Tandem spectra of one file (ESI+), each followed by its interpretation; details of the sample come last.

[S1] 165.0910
#1 79.0544; 0.050 "C6H7+"
#2 107.0490; 0.129 "C7H7O+"
#3 137.0961; 0.226 "C9H13O+"
#4 165.0908; 1.000 "C10H13O2+ (precursor)"
Annotation: Likely formula C10H12O2 ([M+H]+, ion C10H13O2+). Retention time: 20.2 min.
Ranked candidates for C10H12O2 [M+H]+: CC(C)C1=CC=CC2(C=O)OC12, p=7%; 4-Methoxy-2,3-dimethylbenzaldehyde, COc1ccc(C=O)c(C)c1C, p=5%; 3-(2-hydroxyphenyl)-2-methylpropanal, CC(C=O)Cc1ccccc1O, p=4%; something else, p=84%

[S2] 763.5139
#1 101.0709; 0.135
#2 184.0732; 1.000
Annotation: Unknown. Retention time: 22.6 min.

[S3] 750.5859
#1 86.0967; 0.053 "C5H12N+"
#2 104.1068; 1.000 "C5H14NO+"
#3 132.1017; 0.312 "C6H14NO2+"
#4 184.0733; 0.222
#5 361.2746; 0.082 "C23H37O3+"
#6 750.5869; 0.777 "C44H80NO8+ (precursor)"
Annotation: Composition C44H80NO8+; not identified further. Class: Glycerolipids. Retention time: 21.8 min.

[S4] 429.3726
#1 137.0963; 0.045 "C9H13O+"
#2 149.0961; 0.117 "C10H13O+"
#3 165.0910; 1.000 "C10H13O2+"
#4 177.0910; 0.127 "C11H13O2+"
#5 191.1064; 0.208 "C12H15O2+"
#6 205.1227; 0.089 "C13H17O2+"
#7 429.3725; 0.748 "C29H49O2+ (precursor)"
Annotation: Composition C29H49O2+; not identified further. Retention time: 20.2 min.

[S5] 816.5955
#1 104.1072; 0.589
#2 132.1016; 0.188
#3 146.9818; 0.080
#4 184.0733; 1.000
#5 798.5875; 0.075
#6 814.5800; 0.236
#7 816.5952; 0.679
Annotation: Unknown. Retention time: 20.2 min.

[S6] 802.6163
#1 104.1068; 1.000 "C5H14NO+"
#2 132.1015; 0.310 "C6H14NO2+"
#3 178.1072; 0.054 "C7H16NO4+"
#4 184.0731; 0.088
#5 800.6021; 0.376
#6 802.6165; 0.467 "C48H84NO8+ (precursor)"
Annotation: Likely formula C48H83NO8 ([M+H]+, ion C48H84NO8+). Class: Glycerolipids. Retention time: 22.4 min.

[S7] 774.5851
#1 86.0964; 0.044 "C5H12N+"
#2 104.1070; 1.000 "C5H14NO+"
#3 105.1101; 0.067
#4 132.1018; 0.346 "C6H14NO2+"
#5 178.1075; 0.072 "C7H16NO4+"
#6 184.0731; 0.100
#7 772.5719; 0.085
#8 774.5869; 0.837 "C46H80NO8+ (precursor)"
Annotation: Best ion formula, uncertain: C46H80NO8+. Retention time: 21.0 min.

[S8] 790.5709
#1 86.0964; 0.062 "C5H12N+"
#2 184.0733; 1.000
#3 790.5703; 0.117 "C46H81NO7P+ (precursor)"
Annotation: [M+H]+ of PC O-38:7, C46H80NO7P. Retention time: 21.8 min.

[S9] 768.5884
#1 86.0964; 0.073 "C5H12N+"
#2 124.9996; 0.058 "C2H6O4P+"
#3 184.0734; 1.000
#4 185.0765; 0.103
#5 768.5901; 0.273 "C44H83NO7P+ (precursor)"
Annotation: Level 3: PC O-36:4 | C44H82NO7P | [M+H]+. Retention time: 22.7 min.

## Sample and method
Organism or sample type: Orbicella faveolata
Acquired on: impact II
Preparation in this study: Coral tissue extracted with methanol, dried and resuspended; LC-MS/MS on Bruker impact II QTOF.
Setting: ECA
Health: healthy (SCTLD absent)
Material: coral tissue extract
Time: Fall
Treatment: amoxicillin
Dataset: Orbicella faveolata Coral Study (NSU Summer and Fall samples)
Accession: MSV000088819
